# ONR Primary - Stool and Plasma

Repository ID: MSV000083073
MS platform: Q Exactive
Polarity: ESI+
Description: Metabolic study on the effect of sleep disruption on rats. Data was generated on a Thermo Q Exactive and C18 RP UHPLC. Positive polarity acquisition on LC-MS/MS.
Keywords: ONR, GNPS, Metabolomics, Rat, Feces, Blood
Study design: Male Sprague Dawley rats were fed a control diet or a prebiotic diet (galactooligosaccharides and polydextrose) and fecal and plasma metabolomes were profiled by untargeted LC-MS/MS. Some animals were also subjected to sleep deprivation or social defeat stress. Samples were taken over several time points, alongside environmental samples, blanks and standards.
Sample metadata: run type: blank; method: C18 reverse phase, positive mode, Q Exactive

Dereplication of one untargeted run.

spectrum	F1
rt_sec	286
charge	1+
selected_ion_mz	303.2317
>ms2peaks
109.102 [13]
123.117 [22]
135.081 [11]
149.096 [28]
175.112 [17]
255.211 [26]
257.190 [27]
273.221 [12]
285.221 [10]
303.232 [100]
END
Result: Ion formula C20H31O2+; adduct and structure open. Confidence 1.00.
Peak assignments: m/z 109.102 C8H13+; m/z 123.117 C9H15+; m/z 135.081 C9H11O+; m/z 149.096 C10H13O+; m/z 175.112 C12H15O+; m/z 255.211 C19H27+ (CH4O2 lost); m/z 257.190 C18H25O+ (C2H6O lost); m/z 273.221 C19H29O+ (CH2O lost); m/z 285.221 C20H29O+ (H2O lost); m/z 303.232 precursor

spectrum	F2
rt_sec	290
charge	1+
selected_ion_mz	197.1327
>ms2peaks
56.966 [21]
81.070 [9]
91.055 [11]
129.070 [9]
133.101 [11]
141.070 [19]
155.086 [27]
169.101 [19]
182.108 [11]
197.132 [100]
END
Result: Ion formula C15H17+; adduct and structure open. Confidence 0.99.
Peak assignments: m/z 81.070 C6H9+; m/z 91.055 C7H7+; m/z 129.070 C10H9+ (C5H8 lost); m/z 133.101 C10H13+ (C5H4 lost); m/z 141.070 C11H9+ (C4H8 lost); m/z 155.086 C12H11+ (C3H6 lost); m/z 169.101 C13H13+ (C2H4 lost); m/z 182.108 C14H14+•; m/z 197.132 precursor

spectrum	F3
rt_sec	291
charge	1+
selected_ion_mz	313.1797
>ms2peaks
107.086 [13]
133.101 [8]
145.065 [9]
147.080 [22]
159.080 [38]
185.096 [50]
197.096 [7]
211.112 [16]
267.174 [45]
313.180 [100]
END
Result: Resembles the [M+H-H2O]+ spectrum of 7-hydroxy-1,4a-dimethyl-9-oxo-7-propan-2-yl-2,3,4,4b,5,6,10,10a-octahydrophenanthrene-1-carboxylic acid (CC(C)C1(O)C=C2C(=O)CC3C(C)(C(=O)O)CCCC3(C)C2CC1, m/z 317.2111); the precursor differs by -H4. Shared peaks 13, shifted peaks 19. Ion formula C20H25O3+. The scaffold is a hypothesis.
Peak assignments: m/z 107.086 C8H11+; m/z 133.101 C10H13+; m/z 145.065 C10H9O+; m/z 147.080 C10H11O+; m/z 159.080 C11H11O+; m/z 185.096 C13H13O+; m/z 197.096 C14H13O+; m/z 211.112 C15H15O+; m/z 267.174 C19H23O+ (CH2O2 lost); m/z 313.180 precursor

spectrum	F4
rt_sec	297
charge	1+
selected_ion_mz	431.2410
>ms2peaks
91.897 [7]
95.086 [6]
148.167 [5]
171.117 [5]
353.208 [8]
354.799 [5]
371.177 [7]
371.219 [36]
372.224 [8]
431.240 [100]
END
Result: Ion formula C23H36NaO6+; adduct and structure open. Confidence 0.91.
Peak assignments: m/z 95.086 C7H11+; m/z 171.117 C13H15+; m/z 353.208 C21H30NaO3+ (C2H6O3 lost); m/z 371.219 C21H32NaO4+ (C2H4O2 lost); m/z 431.240 precursor

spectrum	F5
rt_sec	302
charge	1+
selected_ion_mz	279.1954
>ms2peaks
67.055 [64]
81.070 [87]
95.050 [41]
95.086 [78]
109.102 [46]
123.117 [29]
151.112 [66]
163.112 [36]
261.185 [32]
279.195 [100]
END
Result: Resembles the [M+H]+ spectrum of FA 18:3;O (m/z 295.2268); the precursor differs by -CH4. 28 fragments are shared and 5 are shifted. Formula C17H26O3, [M+H]+. The formula is firmer than the structure.
Peak assignments: m/z 67.055 C5H7+; m/z 81.070 C6H9+; m/z 95.050 C6H7O+; m/z 95.086 C7H11+; m/z 109.102 C8H13+; m/z 123.117 C9H15+; m/z 151.112 C10H15O+; m/z 163.112 C11H15O+; m/z 261.185 C17H25O2+ (H2O lost); m/z 279.195 precursor

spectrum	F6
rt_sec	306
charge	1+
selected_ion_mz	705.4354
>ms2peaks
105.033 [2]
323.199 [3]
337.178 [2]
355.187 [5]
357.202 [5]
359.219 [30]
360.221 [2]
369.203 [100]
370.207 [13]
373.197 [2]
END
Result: No annotation.

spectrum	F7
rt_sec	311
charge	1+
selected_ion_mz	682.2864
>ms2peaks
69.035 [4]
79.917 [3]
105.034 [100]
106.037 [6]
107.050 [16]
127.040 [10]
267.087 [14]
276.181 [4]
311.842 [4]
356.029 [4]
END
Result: Not annotated.

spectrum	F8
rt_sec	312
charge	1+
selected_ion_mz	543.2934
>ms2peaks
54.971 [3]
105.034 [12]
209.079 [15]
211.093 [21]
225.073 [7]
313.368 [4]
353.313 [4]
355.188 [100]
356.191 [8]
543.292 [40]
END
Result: Likely formula C29H44O8 ([M+Na]+, ion C29H44NaO8+). Confidence 0.97.
Peak assignments: m/z 105.034 C7H5O+; m/z 209.079 C9H14NaO4+; m/z 211.093 C9H16NaO4+; m/z 225.073 C9H14NaO5+; m/z 355.188 C20H28NaO4+; m/z 543.292 precursor

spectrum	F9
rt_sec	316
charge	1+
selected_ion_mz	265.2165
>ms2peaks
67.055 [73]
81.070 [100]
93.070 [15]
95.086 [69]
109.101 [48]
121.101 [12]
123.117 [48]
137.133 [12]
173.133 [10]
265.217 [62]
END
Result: Ion formula C17H29O2+; adduct and structure open. Likely class: Fatty Acyls. Confidence 1.00.
Peak assignments: m/z 67.055 C5H7+; m/z 81.070 C6H9+; m/z 93.070 C7H9+; m/z 95.086 C7H11+; m/z 109.101 C8H13+; m/z 121.101 C9H13+; m/z 123.117 C9H15+; m/z 137.133 C10H17+; m/z 265.217 precursor

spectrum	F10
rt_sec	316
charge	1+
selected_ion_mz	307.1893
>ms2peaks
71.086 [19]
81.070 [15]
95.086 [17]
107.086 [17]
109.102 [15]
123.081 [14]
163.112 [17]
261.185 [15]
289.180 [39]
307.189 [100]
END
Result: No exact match. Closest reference: FA 18:2;O3 ([M+H-2H2O]+ 293.2111), shifted by +13.9793 (+O -H2). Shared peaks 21, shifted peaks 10. That gives C18H27O4+. The formula is firmer than the structure.
Peak assignments: m/z 81.070 C6H9+; m/z 95.086 C7H11+; m/z 107.086 C8H11+; m/z 109.102 C8H13+; m/z 123.081 C8H11O+; m/z 163.112 C11H15O+; m/z 261.185 C17H25O2+ (CH2O2 lost); m/z 289.180 C18H25O3+ (H2O lost); m/z 307.189 precursor

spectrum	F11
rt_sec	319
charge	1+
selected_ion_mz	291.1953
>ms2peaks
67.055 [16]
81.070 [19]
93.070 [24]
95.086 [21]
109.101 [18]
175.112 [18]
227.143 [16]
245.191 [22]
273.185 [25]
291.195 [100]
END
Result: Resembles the [M+H-2H2O]+ spectrum of FA 18:2;O3 (m/z 293.2111); the precursor differs by -H2. (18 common, 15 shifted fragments) That gives C18H27O3+. The link is tentative.
Peak assignments: m/z 67.055 C5H7+; m/z 81.070 C6H9+; m/z 93.070 C7H9+; m/z 95.086 C7H11+; m/z 109.101 C8H13+; m/z 245.191 C17H25O+ (CH2O2 lost); m/z 273.185 C18H25O2+ (H2O lost); m/z 291.195 precursor

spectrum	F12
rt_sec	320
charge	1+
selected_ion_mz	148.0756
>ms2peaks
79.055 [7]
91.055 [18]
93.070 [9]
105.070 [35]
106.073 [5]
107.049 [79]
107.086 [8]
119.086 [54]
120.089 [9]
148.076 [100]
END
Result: Ion formula C9H10NO+; adduct and structure open. Confidence 0.99.
Peak assignments: m/z 79.055 C6H7+ (C3H3NO lost); m/z 91.055 C7H7+ (C2H3NO lost); m/z 93.070 C7H9+ (C2HNO lost); m/z 105.070 C8H9+ (HNCO lost); m/z 107.049 C7H7O+ (C2H3N lost); m/z 148.076 precursor

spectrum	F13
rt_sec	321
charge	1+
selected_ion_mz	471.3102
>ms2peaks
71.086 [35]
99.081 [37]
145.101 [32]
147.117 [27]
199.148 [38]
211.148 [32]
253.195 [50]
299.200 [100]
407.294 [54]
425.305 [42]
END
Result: Ion formula C29H43O5+; adduct and structure open. Confidence 0.99.
Peak assignments: m/z 71.086 C5H11+; m/z 99.081 C6H11O+; m/z 145.101 C11H13+; m/z 147.117 C11H15+; m/z 199.148 C15H19+; m/z 211.148 C16H19+; m/z 253.195 C19H25+; m/z 299.200 C20H27O2+; m/z 425.305 C28H41O3+ (CH2O2 lost)

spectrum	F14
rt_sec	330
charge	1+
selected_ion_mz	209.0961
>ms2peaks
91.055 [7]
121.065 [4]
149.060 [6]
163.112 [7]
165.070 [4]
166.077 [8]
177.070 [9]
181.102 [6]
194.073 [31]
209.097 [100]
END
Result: Ion formula C15H13O+; adduct and structure open. Confidence 0.99.
Peak assignments: m/z 91.055 C7H7+; m/z 121.065 C8H9O+ (C7H4 lost); m/z 165.070 C13H9+ (C2H4O lost); m/z 166.077 C13H10+•; m/z 177.070 C14H9+ (CH4O lost); m/z 181.102 C14H13+ (CO lost); m/z 194.073 C14H10O+•; m/z 209.097 precursor

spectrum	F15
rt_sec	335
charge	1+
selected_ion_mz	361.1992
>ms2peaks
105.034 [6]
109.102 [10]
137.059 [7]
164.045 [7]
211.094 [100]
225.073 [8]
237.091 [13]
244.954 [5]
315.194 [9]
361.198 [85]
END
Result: Unknown.

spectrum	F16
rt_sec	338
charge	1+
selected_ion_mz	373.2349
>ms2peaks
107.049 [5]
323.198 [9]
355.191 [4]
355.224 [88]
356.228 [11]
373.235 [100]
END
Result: Likely formula C21H34O4 ([M+Na]+, ion C21H34NaO4+). Confidence 0.96.
Peak assignments: m/z 107.049 C7H7O+; m/z 355.224 C21H32NaO3+ (H2O lost); m/z 373.235 precursor

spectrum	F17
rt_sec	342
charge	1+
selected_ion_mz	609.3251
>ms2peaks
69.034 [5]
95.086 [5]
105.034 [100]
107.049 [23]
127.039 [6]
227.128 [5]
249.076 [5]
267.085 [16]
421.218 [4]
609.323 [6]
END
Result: Unassigned.

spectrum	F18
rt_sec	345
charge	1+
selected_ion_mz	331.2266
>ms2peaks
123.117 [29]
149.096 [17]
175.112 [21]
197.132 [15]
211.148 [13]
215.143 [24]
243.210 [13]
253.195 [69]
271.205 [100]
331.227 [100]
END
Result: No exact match. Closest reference: 7-hydroxy-1,4a-dimethyl-9-oxo-7-propan-2-yl-2,3,4,4b,5,6,10,10a-octahydrophenanthrene-1-carboxylic acid, CC(C)C1(O)C=C2C(=O)CC3C(C)(C(=O)O)CCCC3(C)C2CC1 ([M+H-H2O]+ 317.2111), shifted by +14.0157 (+CH2). 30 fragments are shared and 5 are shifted. Ion formula C21H31O3+. Likely change: one more CH2 (methylated form or homolog). Treat the relationship as a lead only.
Peak assignments: m/z 123.117 C9H15+; m/z 149.096 C10H13O+; m/z 175.112 C12H15O+; m/z 197.132 C15H17+; m/z 211.148 C16H19+; m/z 215.143 C15H19O+; m/z 243.210 C18H27+ (C3H4O3 lost); m/z 253.195 C19H25+ (C2H6O3 lost); m/z 271.205 C19H27O+ (C2H4O2 lost); m/z 331.227 precursor

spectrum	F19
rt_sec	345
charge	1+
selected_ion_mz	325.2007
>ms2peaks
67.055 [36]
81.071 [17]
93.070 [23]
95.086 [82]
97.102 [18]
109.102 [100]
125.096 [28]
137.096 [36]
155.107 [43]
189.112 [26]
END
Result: Ion formula probably C18H29O5+. Confidence 0.85.
Peak assignments: m/z 67.055 C5H7+; m/z 81.071 C6H9+; m/z 93.070 C7H9+; m/z 95.086 C7H11+; m/z 97.102 C7H13+; m/z 109.102 C8H13+; m/z 125.096 C8H13O+; m/z 137.096 C9H13O+; m/z 155.107 C9H15O2+; m/z 189.112 C9H17O4+

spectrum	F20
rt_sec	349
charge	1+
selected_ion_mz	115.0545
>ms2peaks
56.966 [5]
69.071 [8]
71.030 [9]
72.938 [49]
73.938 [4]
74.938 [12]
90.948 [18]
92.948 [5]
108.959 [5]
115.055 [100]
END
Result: Not annotated.

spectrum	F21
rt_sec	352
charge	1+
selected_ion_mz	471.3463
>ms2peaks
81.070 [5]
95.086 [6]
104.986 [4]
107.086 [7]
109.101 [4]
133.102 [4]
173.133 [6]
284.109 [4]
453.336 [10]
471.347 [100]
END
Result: Ion formula C30H47O4+; adduct and structure open. Likely class: Prenol lipids. Confidence 0.97.
Peak assignments: m/z 81.070 C6H9+; m/z 95.086 C7H11+; m/z 107.086 C8H11+; m/z 109.101 C8H13+; m/z 133.102 C10H13+; m/z 173.133 C13H17+; m/z 453.336 C30H45O3+ (H2O lost); m/z 471.347 precursor

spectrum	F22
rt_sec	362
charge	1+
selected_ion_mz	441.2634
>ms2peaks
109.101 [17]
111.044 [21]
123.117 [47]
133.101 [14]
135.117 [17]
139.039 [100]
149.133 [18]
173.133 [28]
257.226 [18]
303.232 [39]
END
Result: Ion formula C27H37O5+; adduct and structure open. Confidence 0.98.
Peak assignments: m/z 109.101 C8H13+; m/z 111.044 C6H7O2+; m/z 123.117 C9H15+; m/z 133.101 C10H13+; m/z 135.117 C10H15+; m/z 139.039 C7H7O3+; m/z 149.133 C11H17+; m/z 173.133 C13H17+; m/z 257.226 C19H29+; m/z 303.232 C20H31O2+

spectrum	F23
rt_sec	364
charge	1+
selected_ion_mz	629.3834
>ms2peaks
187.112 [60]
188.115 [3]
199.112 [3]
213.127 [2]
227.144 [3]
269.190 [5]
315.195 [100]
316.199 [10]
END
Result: Ion formula C40H53O6+; adduct and structure open. Likely class: Prenol lipids. Confidence 0.96.
Peak assignments: m/z 187.112 C13H15O+; m/z 269.190 C19H25O+; m/z 315.195 C20H27O3+

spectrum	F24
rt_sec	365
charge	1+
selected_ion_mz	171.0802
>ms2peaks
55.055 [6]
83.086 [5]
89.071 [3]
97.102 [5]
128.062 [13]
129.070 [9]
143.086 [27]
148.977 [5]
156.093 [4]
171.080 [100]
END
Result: Ion formula C12H11O+; adduct and structure open. Confidence 1.00.
Peak assignments: m/z 55.055 C4H7+; m/z 128.062 C10H8+•; m/z 129.070 C10H9+ (C2H2O lost); m/z 143.086 C11H11+ (CO lost); m/z 171.080 precursor

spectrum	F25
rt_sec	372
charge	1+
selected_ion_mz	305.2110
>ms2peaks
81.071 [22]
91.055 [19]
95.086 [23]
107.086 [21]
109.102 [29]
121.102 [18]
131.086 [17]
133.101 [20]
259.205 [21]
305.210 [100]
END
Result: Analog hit: FA 18:4;O | [M+H-H2O]+ | delta +30.0106 | +CH2O. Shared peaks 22, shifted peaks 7. Ion formula C19H29O3+. Treat the relationship as a lead only.
Peak assignments: m/z 81.071 C6H9+; m/z 91.055 C7H7+; m/z 95.086 C7H11+; m/z 107.086 C8H11+; m/z 109.102 C8H13+; m/z 121.102 C9H13+; m/z 131.086 C10H11+; m/z 133.101 C10H13+; m/z 305.210 precursor

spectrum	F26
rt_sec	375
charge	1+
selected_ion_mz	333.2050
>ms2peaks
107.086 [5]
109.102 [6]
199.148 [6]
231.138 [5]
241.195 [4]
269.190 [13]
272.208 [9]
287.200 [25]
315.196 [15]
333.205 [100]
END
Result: No annotation.

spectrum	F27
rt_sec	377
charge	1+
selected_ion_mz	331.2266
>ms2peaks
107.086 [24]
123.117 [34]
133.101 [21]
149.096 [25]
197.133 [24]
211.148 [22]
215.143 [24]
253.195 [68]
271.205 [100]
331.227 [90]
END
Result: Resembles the [M+H-H2O]+ spectrum of 7-hydroxy-1,4a-dimethyl-9-oxo-7-propan-2-yl-2,3,4,4b,5,6,10,10a-octahydrophenanthrene-1-carboxylic acid (CC(C)C1(O)C=C2C(=O)CC3C(C)(C(=O)O)CCCC3(C)C2CC1, m/z 317.2111); the precursor differs by +CH2. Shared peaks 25, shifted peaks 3. Ion formula C21H31O3+. The scaffold is a hypothesis.
Peak assignments: m/z 107.086 C8H11+; m/z 123.117 C9H15+; m/z 133.101 C10H13+; m/z 149.096 C10H13O+; m/z 197.133 C15H17+; m/z 211.148 C16H19+; m/z 215.143 C15H19O+; m/z 253.195 C19H25+ (C2H6O3 lost); m/z 271.205 C19H27O+ (C2H4O2 lost); m/z 331.227 precursor

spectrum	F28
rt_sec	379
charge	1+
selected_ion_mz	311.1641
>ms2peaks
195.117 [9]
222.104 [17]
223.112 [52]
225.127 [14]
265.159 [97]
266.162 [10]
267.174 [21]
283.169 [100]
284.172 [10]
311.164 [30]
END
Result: Ion formula C20H23O3+; adduct and structure open. Confidence 0.97.
Peak assignments: m/z 195.117 C15H15+; m/z 222.104 C16H14O+•; m/z 223.112 C16H15O+ (C4H8O2 lost); m/z 225.127 C16H17O+ (C4H6O2 lost); m/z 265.159 C19H21O+ (CH2O2 lost); m/z 267.174 C19H23O+ (CO2 lost); m/z 283.169 C19H23O2+ (CO lost); m/z 311.164 precursor

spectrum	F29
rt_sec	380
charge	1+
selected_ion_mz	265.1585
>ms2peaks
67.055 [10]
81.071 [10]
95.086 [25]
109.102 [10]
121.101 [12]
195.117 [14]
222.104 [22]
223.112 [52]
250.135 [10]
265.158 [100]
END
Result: Ion formula C19H21O+; adduct and structure open. Confidence 1.00.
Candidates for C19H22O2 [M+H-H2O]+, with the chance of each: Cannabivarin, CCCc1cc(O)c2c(c1)OC(C)(C)c1ccc(C)cc1-2 (0.11); C=C1CCc2c(C)ccc3c2C(O)(C1)C(=O)C(C(C)C)=C3 (0.04); none of these (0.85)
Peak assignments: m/z 67.055 C5H7+; m/z 81.071 C6H9+; m/z 95.086 C7H11+; m/z 109.102 C8H13+; m/z 121.101 C9H13+; m/z 195.117 C15H15+ (C4H6O lost); m/z 222.104 C16H14O+•; m/z 223.112 C16H15O+ (C3H6 lost); m/z 250.135 C18H18O+•; m/z 265.158 precursor

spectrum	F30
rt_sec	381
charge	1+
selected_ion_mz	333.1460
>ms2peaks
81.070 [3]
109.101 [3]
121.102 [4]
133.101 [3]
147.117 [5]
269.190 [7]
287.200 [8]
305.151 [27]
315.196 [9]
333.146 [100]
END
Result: Ion formula C20H22NaO3+; adduct and structure open. This ion alone may not settle the call. Confidence 0.93.
Peak assignments: m/z 81.070 C6H9+; m/z 109.101 C8H13+; m/z 121.102 C9H13+; m/z 133.101 C10H13+; m/z 147.117 C11H15+; m/z 305.151 C19H22NaO2+ (CO lost); m/z 333.146 precursor

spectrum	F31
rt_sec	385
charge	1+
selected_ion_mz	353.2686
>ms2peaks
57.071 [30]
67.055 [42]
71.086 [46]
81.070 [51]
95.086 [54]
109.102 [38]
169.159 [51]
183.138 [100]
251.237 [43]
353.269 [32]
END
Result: Ion formula C21H37O4+; adduct and structure open. Confidence 1.00.
Peak assignments: m/z 57.071 C4H9+; m/z 67.055 C5H7+; m/z 71.086 C5H11+; m/z 81.070 C6H9+; m/z 95.086 C7H11+; m/z 109.102 C8H13+; m/z 169.159 C11H21O+; m/z 183.138 C11H19O2+; m/z 251.237 C17H31O+; m/z 353.269 precursor

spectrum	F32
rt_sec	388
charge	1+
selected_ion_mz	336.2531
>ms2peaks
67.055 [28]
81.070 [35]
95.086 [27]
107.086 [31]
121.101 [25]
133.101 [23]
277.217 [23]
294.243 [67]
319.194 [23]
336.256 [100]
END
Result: Ion formula C20H34NO3+; adduct and structure open. Confidence 0.99.
Peak assignments: m/z 67.055 C5H7+; m/z 81.070 C6H9+; m/z 95.086 C7H11+; m/z 107.086 C8H11+; m/z 121.101 C9H13+; m/z 133.101 C10H13+; m/z 277.217 C18H29O2+ (C2H5NO lost); m/z 294.243 C18H32NO2+ (C2H2O lost); m/z 336.256 precursor

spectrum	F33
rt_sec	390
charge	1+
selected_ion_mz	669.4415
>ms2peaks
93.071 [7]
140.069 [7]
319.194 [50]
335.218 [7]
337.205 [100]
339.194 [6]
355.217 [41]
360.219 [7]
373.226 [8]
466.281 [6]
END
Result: Unassigned.

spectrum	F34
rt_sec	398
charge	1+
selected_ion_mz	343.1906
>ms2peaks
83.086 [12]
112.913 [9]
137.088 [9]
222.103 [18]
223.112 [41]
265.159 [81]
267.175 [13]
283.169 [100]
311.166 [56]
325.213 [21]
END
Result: Ion formula C21H27O4+; adduct and structure open. Confidence 1.00.
Peak assignments: m/z 83.086 C6H11+; m/z 223.112 C16H15O+; m/z 265.159 C19H21O+ (C2H6O3 lost); m/z 267.175 C19H23O+ (C2H4O3 lost); m/z 283.169 C19H23O2+ (C2H4O2 lost)

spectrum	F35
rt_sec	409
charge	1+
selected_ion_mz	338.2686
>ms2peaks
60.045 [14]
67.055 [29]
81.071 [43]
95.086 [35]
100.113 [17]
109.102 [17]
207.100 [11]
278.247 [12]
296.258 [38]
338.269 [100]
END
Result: Ion formula C20H36NO3+; adduct and structure open. Confidence 1.00.
Peak assignments: m/z 60.045 C2H6NO+; m/z 67.055 C5H7+; m/z 81.071 C6H9+; m/z 95.086 C7H11+; m/z 100.113 C6H14N+; m/z 109.102 C8H13+; m/z 296.258 C18H34NO2+ (C2H2O lost); m/z 338.269 precursor

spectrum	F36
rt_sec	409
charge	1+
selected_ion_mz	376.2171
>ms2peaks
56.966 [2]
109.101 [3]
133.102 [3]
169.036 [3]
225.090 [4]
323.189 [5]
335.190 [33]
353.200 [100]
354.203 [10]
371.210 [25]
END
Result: No confident match or formula.

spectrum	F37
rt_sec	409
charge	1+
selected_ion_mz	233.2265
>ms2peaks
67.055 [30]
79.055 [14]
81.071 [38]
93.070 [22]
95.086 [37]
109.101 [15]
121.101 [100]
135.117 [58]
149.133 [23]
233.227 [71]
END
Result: Ion formula C17H29+; adduct and structure open. Confidence 1.00.
Candidates for C17H30O [M+H-H2O]+, with the chance of each: heptadeca-7,9,12-trien-6-ol, CCCCC=CCC=CC=CC(O)CCCCC (0.11); C=CCCCCCC(O)C=CC=CCCCCC (in silico) (0.04); none of these (0.85)
Peak assignments: m/z 67.055 C5H7+; m/z 79.055 C6H7+; m/z 81.071 C6H9+; m/z 93.070 C7H9+; m/z 95.086 C7H11+; m/z 109.101 C8H13+; m/z 121.101 C9H13+; m/z 135.117 C10H15+ (C7H14 lost); m/z 149.133 C11H17+ (C6H12 lost); m/z 233.227 precursor

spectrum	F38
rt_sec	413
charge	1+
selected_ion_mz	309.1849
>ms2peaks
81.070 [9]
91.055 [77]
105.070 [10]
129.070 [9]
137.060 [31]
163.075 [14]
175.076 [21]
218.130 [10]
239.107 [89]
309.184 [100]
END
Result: Ion formula C21H25O2+; adduct and structure open. Confidence 0.99.
Peak assignments: m/z 81.070 C6H9+; m/z 91.055 C7H7+; m/z 105.070 C8H9+; m/z 129.070 C10H9+; m/z 137.060 C8H9O2+; m/z 163.075 C10H11O2+; m/z 175.076 C11H11O2+; m/z 218.130 C14H18O2+•; m/z 239.107 C16H15O2+ (C5H10 lost); m/z 309.184 precursor
